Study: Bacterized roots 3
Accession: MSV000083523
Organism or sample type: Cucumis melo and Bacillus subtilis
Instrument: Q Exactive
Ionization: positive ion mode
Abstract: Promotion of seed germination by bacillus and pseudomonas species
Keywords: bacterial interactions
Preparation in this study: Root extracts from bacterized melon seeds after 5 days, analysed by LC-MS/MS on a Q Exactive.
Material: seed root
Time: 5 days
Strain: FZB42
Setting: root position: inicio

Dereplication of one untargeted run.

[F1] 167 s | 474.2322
85.0284 100 C4H5O2+
145.0495 74 C6H9O4+
97.0285 63 C5H5O2+
145.1011 58 C11H13+
127.0387 49 C6H7O3+
115.0389 34 C5H7O3+
133.0493 29 C5H9O4+
216.1237 21 C10H18NO4+
456.3544 19
99.0443 10 C5H7O2+
163.0600 9 C6H11O5+
159.0651 6 C7H11O4+
191.1065 6 C12H15O2+
438.3499 6
109.0283 5 C6H5O2+
259.0802 5 C11H15O7+
91.0541 4 C7H7+
87.0598 4
Which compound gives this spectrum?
Ion formula C22H36NO10+; adduct and structure open. (p = 0.99)

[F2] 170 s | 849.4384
849.4377 100 C43H65N2O15+ precursor
111.0804 57 C7H11O+
687.3843 49 C37H55N2O10+
137.0959 32 C9H13O+
123.0804 30 C8H11O+
139.0752 23 C8H11O2+
481.2948 21 C30H41O5+
130.0499 18 C5H8NO3+
97.0648 16 C6H9O+
165.0912 14 C10H13O2+
85.0285 13 C4H5O2+
159.1169 13 C12H15+
189.1276 12 C13H17O+
95.0855 11 C7H11+
187.1115 11 C13H15O+
135.0803 11 C9H11O+
669.3719 10
109.1012 10 C8H13+
171.1169 10 C13H15+
107.0855 9 C8H11+
463.2849 9 C30H39O4+
145.1010 9 C11H13+
147.1166 8 C11H15+
175.1120 7 C12H15O+
831.4292 7 C43H63N2O14+ (H2O lost)
133.1012 7 C10H13+
149.0963 7 C10H13O+
151.1120 7 C10H15O+
183.1168 7 C14H15+
163.1117 6 C11H15O+
223.1481 6 C17H19+
119.0851 6 C9H11+
237.1638 6 C18H21+
147.0802 6 C10H11O+
643.3466 6
177.1275 6 C12H17O+
Annotation?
Ion formula C43H65N2O15+; adduct and structure open. This ion alone may not settle the call. (p = 0.92)

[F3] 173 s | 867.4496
130.0498 100 C5H8NO3+
111.0804 78 C7H11O+
147.0764 76 C5H11N2O3+
627.3647 65
645.3730 42 C35H53N2O9+
499.3019 42 C25H43N2O8+
481.2952 41 C30H41O5+
84.0445 37 C4H6NO+
139.0752 37 C8H11O2+
661.3594 31 C36H53O11+
705.3939 29 C37H57N2O11+
199.1083 28 C9H15N2O3+
215.1393 28 C10H19N2O3+
369.2062 22 C23H29O4+
123.0803 22 C8H11O+
189.1274 20 C13H17O+
259.1281 20 C11H19N2O5+
867.4499 19 C43H67N2O16+ precursor
198.1124 19 C10H16NO3+
323.2008 19 C22H27O2+
182.0812 19 C9H12NO3+
463.2823 11
187.1115 11 C13H15O+
137.0958 10 C9H13O+
135.0799 10 C9H11O+
85.0286 9 C4H5O2+
107.0855 9 C8H11+
387.2170 9 C23H31O5+
101.0711 9 C4H9N2O+
175.1117 9 C12H15O+
147.1165 9 C11H15+
165.0913 9 C10H13O2+
171.1157 8
233.1531 8 C15H21O2+
97.0649 7 C6H9O+
223.1483 7 C17H19+
Which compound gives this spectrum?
C43H67N2O16+; most likely C43H66N2O16 as [M+H]+. No structure assigned. (p = 0.98)

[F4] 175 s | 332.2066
332.2065 100 C16H30NO6+ precursor
314.1959 33 C16H28NO5+ (H2O lost)
296.1850 17 C16H26NO4+ (2 H2O lost)
119.0854 6 C9H11+
81.0699 5 C6H9+
95.0856 5 C7H11+
147.1170 3 C11H15+
105.0698 2 C8H9+
107.0492 2 C7H7O+
91.0542 2 C7H7+
79.0545 2 C6H7+
83.0852 1
193.1219 1
206.1535 1
177.0538 1
121.1009 1
95.0493 1
84.0446 1
158.0811 1
212.2194 1
What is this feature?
Ion formula C16H30NO6+; adduct and structure open. (p = 0.99)

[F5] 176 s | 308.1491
120.0808 100 C8H10N+
244.1332 18 C15H18NO2+ (CH2O2 + H2O lost)
262.1436 18 C15H20NO3+ (CH2O2 lost)
166.0863 16 C9H12NO2+
143.0705 9 C7H11O3+
97.0649 2
Identity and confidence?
C16H22NO5+; most likely C16H21NO5 as [M+H]+. No structure assigned. Class: Carboxylic acids and derivatives. (p = 1.00).
Candidates for C16H21NO5 [M+H]+, with the chance of each: 7-[[(1S)-1-carboxy-2-phenylethyl]amino]-7-oxoheptanoic acid, O=C(O)CCCCCC(=O)NC(Cc1ccccc1)C(=O)O (in silico): 0.23; other: 0.77

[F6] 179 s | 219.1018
219.1017 100 C13H15O3+ precursor
189.0909 96 C12H13O2+ (CH2O lost)
174.0674 34 C11H10O2+•
201.0908 33 C13H13O2+ (H2O lost)
83.0493 28 C5H7O+
161.0959 28 C11H13O+ (C2H2O2 lost)
159.0804 20 C11H11O+ (C2H4O2 lost)
131.0853 20 C10H11+ (C3H4O3 lost)
159.1168 14
129.0697 13 C10H9+ (C3H6O3 lost)
157.0644 12 C11H9O+ (C2H6O2 lost)
141.0698 10 C11H9+ (C2H6O3 lost)
169.0647 10 C12H9O+ (CH6O2 lost)
201.1271 8
191.1068 7 C12H15O2+ (CO lost)
158.0728 7
172.9530 6
133.1007 6 C10H13+ (C3H2O3 lost)
175.0755 4 C11H11O2+ (C2H4O lost)
173.1325 4
177.1275 4
143.0854 4
186.0680 3
145.1020 3
119.0856 3
121.1006 3
135.0807 3
91.0544 3
105.0697 2
147.0805 2
175.1112 2
145.0639 2
Which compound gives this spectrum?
Ion formula C13H15O3+; adduct and structure open. (p = 1.00)

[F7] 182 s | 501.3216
189.1277 100 C13H17O+
147.1169 99 C11H15+
145.1010 55 C11H13+
465.2997 55 C30H41O4+ (2 H2O lost)
483.3099 43 C30H43O5+ (H2O lost)
171.1171 43 C13H15+
175.1115 39 C12H15O+
105.0700 36 C8H9+
93.0701 35 C7H9+
119.0853 33 C9H11+
161.1323 33 C12H17+
159.1167 33 C12H15+
107.0855 32 C8H11+
135.0805 32 C9H11O+
149.0969 31 C10H13O+
121.1012 30 C9H13+
447.2889 27 C30H39O3+ (3 H2O lost)
173.0958 27 C12H13O+
187.1116 25 C13H15O+
109.1012 24 C8H13+
95.0855 24 C7H11+
111.0804 22 C7H11O+
157.1009 21 C12H13+
131.0852 21 C10H11+
123.0805 19 C8H11O+
133.1013 19 C10H13+
405.2789 18 C28H37O2+ (C2H8O4 lost)
81.0700 17 C6H9+
281.1906 17 C20H25O+
423.2899 16 C28H39O3+ (C2H6O3 lost)
197.1321 16 C15H17+
95.0491 15 C6H7O+
213.1275 15 C15H17O+
143.0854 14 C11H11+
173.1328 14 C13H17+
397.2366 14 C25H33O4+
Best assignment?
C30H45O6+; most likely C30H44O6 as [M+H]+. No structure assigned. (p = 0.91)

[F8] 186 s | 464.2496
107.0855 100 C8H11+
93.0698 72 C7H9+
135.1166 61 C10H15+
85.0285 22 C4H5O2+
97.0285 11 C5H5O2+
91.9087 7
133.0494 7 C5H9O4+
267.1594 7 C15H23O4+
311.2774 5
100.8806 5
293.6861 5
274.9160 5
358.9513 5
81.0702 4 C6H9+
Best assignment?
CC1(C)C2CC=C(COC3OC(COC4OCC(O)(CO)C4O)C(O)C(O)C3O)C1C2 or a close isomer (C21H34O10, [M+NH4]+). Class: Prenol lipids. (p = 0.93).
Candidates for C21H34O10 [M+NH4]+, with the chance of each: CC1(C)C2CC=C(COC3OC(COC4OC(CO)C(O)C4O)C(O)C(O)C3O)C1C2: 0.09; CC1(C)C2CC=C(COC3OC(COC4OCC(O)(CO)C4O)C(O)C(O)C3O)C1C2: 0.09; CC1(C)C2C=C(COC3OC(COC4OCC(O)(CO)C4O)C(O)C(O)C3O)CC1C2: 0.08; CC1(C)C2CC=C(COC3OC(COC4OCC(O)C(O)C4O)C(O)C(O)C3O)C1C2: 0.05; other: 0.69

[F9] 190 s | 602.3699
602.3689 100 C34H52NO8+ precursor
481.2955 22 C30H41O5+
584.3596 18 C34H50NO7+ (H2O lost)
111.0805 12 C7H11O+
137.0960 9 C9H13O+
123.0804 8 C8H11O+
97.0648 5 C6H9O+
139.0753 4 C8H11O2+
165.0911 4 C10H13O2+
159.1170 4 C12H15+
187.1116 4 C13H15O+
175.1118 3 C12H15O+
283.1686 3 C19H23O2+
107.0856 3 C8H11+
369.2077 2 C23H29O4+
499.3058 2 C30H43O6+
189.1277 2 C13H17O+
86.0603 2 C4H8NO+
171.1167 2 C13H15+
163.1116 2 C11H15O+
463.2840 2
151.1118 1 C10H15O+
315.1956 1 C20H27O3+
161.0963 1 C11H13O+
197.1326 1 C15H17+
341.2084 1
109.1011 1 C8H13+
133.1013 1 C10H13+
95.0854 1 C7H11+
161.1328 1 C12H17+
439.2848 1 C28H39O4+
309.1853 1 C21H25O2+
104.0705 1 C4H10NO2+
173.1323 1 C13H17+
265.1588 1 C19H21O+
183.1170 1 C14H15+
Which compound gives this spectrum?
Ion formula C34H52NO8+; adduct and structure open. (p = 0.92)

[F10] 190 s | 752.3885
495.2733 100 C30H39O6+
513.2841 63 C30H41O7+
123.0806 33 C8H11O+
477.2624 31
161.0963 31 C11H13O+
111.0802 30 C7H11O+
95.0493 27 C6H7O+
203.1067 25 C13H15O2+
97.0648 23 C6H9O+
231.1016 21 C14H15O3+
175.1117 18 C12H15O+
85.0287 17 C4H5O2+
357.2115 10 C15H33O9+
133.1013 8 C10H13+
159.1171 8 C12H15+
135.0808 7 C9H11O+
95.0855 7 C7H11+
467.2828 7 C22H43O10+
107.0856 7 C8H11+
219.1386 7 C14H19O2+
147.1172 7 C11H15+
173.0963 7 C12H13O+
149.0962 6 C10H13O+
353.2485 6 C24H33O2+
183.1186 6
545.6641 5
135.1169 5 C10H15+
465.9188 5
137.0596 5 C8H9O2+
108.1416 5
121.1011 5 C9H13+
221.1198 5
171.1161 5 C13H15+
105.0701 5 C8H9+
139.0738 5
83.0497 4 C5H7O+
Best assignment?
C38H58NO14+; most likely C38H54O14 as [M+NH4]+. No structure assigned. Class: Steroids and steroid derivatives. (p = 0.95).
Candidates for C38H54O14 [M+NH4]+, with the chance of each: Colocynthoside A, CC(=O)OC(C)(C)C=CC(=O)C(C)(O)C1C(O)CC2(C)C3C(O)C=C4C(C=C(OC5OC(CO)C(O)C(O)C5O)C(=O)C4(C)C)C3(C)C(=O)CC12C: 0.30; other: 0.70

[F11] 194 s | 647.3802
385.2372 100 C24H33O4+
325.2160 64 C22H29O2+
83.0857 56 C6H11+
367.2273 56 C24H31O3+
109.1013 52 C8H13+
343.2267 34 C22H31O3+
467.3173 30 C30H43O4+
189.1272 28 C13H17O+
151.1116 27 C10H15O+
147.1169 25 C11H15+
307.2050 23 C22H27O+
107.0854 13 C8H11+
339.2320 12 C23H31O2+
145.1014 12 C11H13+
161.1329 12 C12H17+
133.1014 11 C10H13+
175.1111 10 C12H15O+
349.2155 9 C24H29O2+
171.1161 9 C13H15+
159.1169 9 C12H15+
109.0651 8 C7H9O+
179.1072 8 C11H15O2+
187.1113 8 C13H15O+
341.2104 8 C22H29O3+
403.2503 8
105.0698 8 C8H9+
149.0963 7 C10H13O+
449.3041 7 C30H41O3+
181.0865 7 C10H13O3+
209.1329 7 C16H17+
137.0961 6 C9H13O+
124.0431 6
135.0800 6 C9H11O+
406.3778 6
299.2000 6 C20H27O2+
121.1014 6 C9H13+
What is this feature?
Ion formula C36H55O10+; adduct and structure open. Class: Steroids and steroid derivatives. (p = 1.00)

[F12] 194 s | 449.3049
449.3051 100 C30H41O3+ precursor
147.1167 93 C11H15+
189.1272 88 C13H17O+
159.1167 59 C12H15+
107.0855 54 C8H11+
431.2945 53 C30H39O2+ (H2O lost)
145.1015 48 C11H13+
119.0857 43 C9H11+
161.1326 43 C12H17+
109.1012 42 C8H13+
171.1172 38 C13H15+
133.1013 37 C10H13+
105.0700 34 C8H9+
95.0855 34 C7H11+
173.1326 29 C13H17+
121.1010 29 C9H13+
197.1324 27 C15H17+
389.2839 26 C28H37O+ (C2H4O2 lost)
223.1481 26 C17H19+
149.0960 25 C10H13O+
187.1110 24 C13H15O+
201.1642 23 C15H21+
199.1482 23 C15H19+
143.0856 22 C11H11+
149.1326 21 C11H17+
175.1486 21 C13H19+
241.1585 19 C17H21O+
407.2952 19 C28H39O2+ (C2H2O lost)
135.1172 17 C10H15+
157.1015 12 C12H13+
81.0698 12 C6H9+
175.1120 12 C12H15O+
213.1273 11 C15H17O+
131.0849 11 C10H11+
279.1745 11 C20H23O+
225.1640 11 C17H21+
Best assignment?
Ion formula C30H41O3+; adduct and structure open. (p = 0.99)

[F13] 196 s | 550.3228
203.1795 100 C15H23+
95.0855 87 C7H11+
147.1168 76 C11H15+
109.1012 75 C8H13+
85.0285 75 C4H5O2+
97.0285 73 C5H5O2+
107.0855 71 C8H11+
145.0496 65 C6H9O4+
119.0855 59 C9H11+
81.0700 57 C6H9+
105.0699 52 C8H9+
133.0496 45 C5H9O4+
127.0388 44 C6H7O3+
133.1012 39 C10H13+
121.1010 38 C9H13+
115.0390 35 C5H7O3+
259.0818 32 C11H15O7+
93.0700 31 C7H9+
184.0729 30 C9H12O4+•
163.1478 28 C12H19+
161.1322 27 C12H17+
123.1168 21 C9H15+
175.1486 20 C13H19+
163.0604 18 C6H11O5+
241.0709 18 C11H13O6+
295.1022 18 C11H19O9+
104.1070 17
135.1167 17 C10H15+
223.0601 13 C11H11O5+
221.1904 6 C15H25O+
91.0541 5 C7H7+
79.0544 4 C6H7+
447.3453 4
109.0284 4 C6H5O2+
151.1125 4 C10H15O+
81.0339 4 C5H5O+
Identity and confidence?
Ion formula C26H48NO11+; adduct and structure open. Class: Prenol lipids. (p = 1.00)

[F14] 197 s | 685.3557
685.3571 100 C36H54NaO11+ precursor
351.1406 15 C16H24NaO7+
109.1012 12 C8H13+
419.3326 11 C30H43O+
175.1485 9 C13H19+
173.1330 8 C13H17+
105.0701 7 C8H9+
119.0856 4 C9H11+
189.1637 3 C14H21+
147.1166 2 C11H15+
121.1011 2 C9H13+
95.0856 2 C7H11+
81.0700 2 C6H9+
133.1011 2 C10H13+
395.4106 2
107.0860 2 C8H11+
What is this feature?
C36H54NaO11+; most likely C36H54O11 as [M+Na]+. No structure assigned. Class: Steroids and steroid derivatives. (p = 0.93).
Candidates for C36H54O11 [M+Na]+, with the chance of each: C=C(C)CCC(=O)C(C)(O)C1C(O)CC2(C)C3CC=C4C(CC(OC5OC(CO)C(O)C(O)C5O)C(=O)C4(C)C)C3(C)C(=O)CC12C (in silico): 0.07; PicfeltarraeninX, CC(C)C1=CC(=O)C(C)(C2C(O)CC3(C)C4CC=C5C(CC(OC6OC(CO)C(O)C(O)C6O)C(O)C5(C)C)C4(C)C(=O)CC23C)O1: 0.04; other: 0.89

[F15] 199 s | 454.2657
85.0285 100 C4H5O2+
97.0284 86 C5H5O2+
145.0493 68 C6H9O4+
127.0388 60 C6H7O3+
133.0494 41 C5H9O4+
115.0388 41 C5H7O3+
241.0704 15 C11H13O6+
83.0857 15 C6H11+
259.0813 14
163.0600 12 C6H11O5+
223.0596 7 C11H11O5+
109.0284 6 C6H5O2+
150.0762 6 C5H12NO4+
447.3506 5
99.0440 5 C5H7O2+
107.0854 5 C8H11+
81.0336 5 C5H5O+
81.0699 4 C6H9+
95.0855 4 C7H11+
97.0660 4
133.1005 3
149.1319 3
161.1320 3
365.2299 3
Annotation?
C20H40NO10+; most likely C20H36O10 as [M+NH4]+. No structure assigned. (p = 0.99)

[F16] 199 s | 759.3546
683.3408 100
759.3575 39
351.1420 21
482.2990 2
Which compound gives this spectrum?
C38H56NaO14+; most likely C38H56O14 as [M+Na]+. No structure assigned. Class: Steroids and steroid derivatives. (p = 0.99).
Candidates for C38H56O14 [M+Na]+, with the chance of each: CC(=O)OC(C)(C)C=CC(=O)C(C)(O)C1C(O)CC2(C)C3CC=C4C(CC(OC5OC(CO)C(O)C(O)C5O)C(=O)C4(C)C)C3(CO)C(=O)CC12C: 0.06; CC(C)(C=CC(=O)C(C)(O)C1C(O)CC2(C)C3CC=C4C(CC(OC5OC(CO)C(O)C(O)C5O)C(=O)C4(C)C)C3(C)C(=O)CC12C)OC(=O)CO (in silico): 0.04; other: 0.90

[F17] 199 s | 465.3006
149.0961 100 C10H13O+
465.2997 55 C30H41O4+ precursor
447.2893 42 C30H39O3+ (H2O lost)
147.1168 33 C11H15+
107.0856 32 C8H11+
159.1170 29 C12H15+
189.1277 29 C13H17O+
93.0699 21 C7H9+
145.1015 21 C11H13+
163.1122 20 C11H15O+
171.1161 20 C13H15+
157.1013 18 C12H13+
135.0807 18 C9H11O+
133.1012 17 C10H13+
81.0700 16 C6H9+
109.1010 14 C8H13+
161.1327 14 C12H17+
241.1588 13 C17H21O+
95.0856 13 C7H11+
187.1123 13 C13H15O+
281.1892 12 C20H25O+
173.1325 12 C13H17+
105.0699 12 C8H9+
175.1118 12 C12H15O+
121.1015 12 C9H13+
135.1171 11 C10H15+
263.1802 10 C20H23+
429.2808 10 C30H37O2+ (2 H2O lost)
123.1172 10 C9H15+
297.1835 9 C20H25O2+
255.1749 6 C18H23O+
123.0805 6 C8H11O+
197.1326 6 C15H17+
405.2802 6 C28H37O2+ (C2H4O2 lost)
119.0855 6 C9H11+
387.2695 6 C28H35O+ (C2H6O3 lost)
Best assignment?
Ion formula C30H41O4+; adduct and structure open. (p = 1.00)

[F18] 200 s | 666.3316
109.1012 100 C8H13+
127.0389 95 C6H7O3+
203.1796 88 C15H23+
105.0184 85 C3H5O4+
147.1166 75 C11H15+
95.0855 74 C7H11+
85.0285 70 C4H5O2+
81.0701 54 C6H9+
107.0855 54 C8H11+
231.0501 45 C9H11O7+
119.0854 43 C9H11+
105.0700 36 C8H9+
135.1169 33 C10H15+
87.0078 31 C3H3O3+
121.1013 31 C9H13+
133.1010 30 C10H13+
97.0283 30 C5H5O2+
93.0700 30 C7H9+
145.0495 27 C6H9O4+
109.0283 14 C6H5O2+
99.0441 12 C5H7O2+
173.1324 12 C13H17+
161.1329 11 C12H17+
159.1169 11 C12H15+
123.1167 11 C9H15+
249.0608 10 C9H13O8+
81.0337 9 C5H5O+
91.0543 9 C7H7+
469.3230 8
163.1485 8 C12H19+
185.1319 8 C14H17+
204.0358 7 C3H10NO9+
645.2744 7
175.1488 7 C13H19+
172.9030 7
149.1335 7
Best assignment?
C30H52NO15+; most likely C30H48O15 as [M+NH4]+. No structure assigned. (p = 0.99)
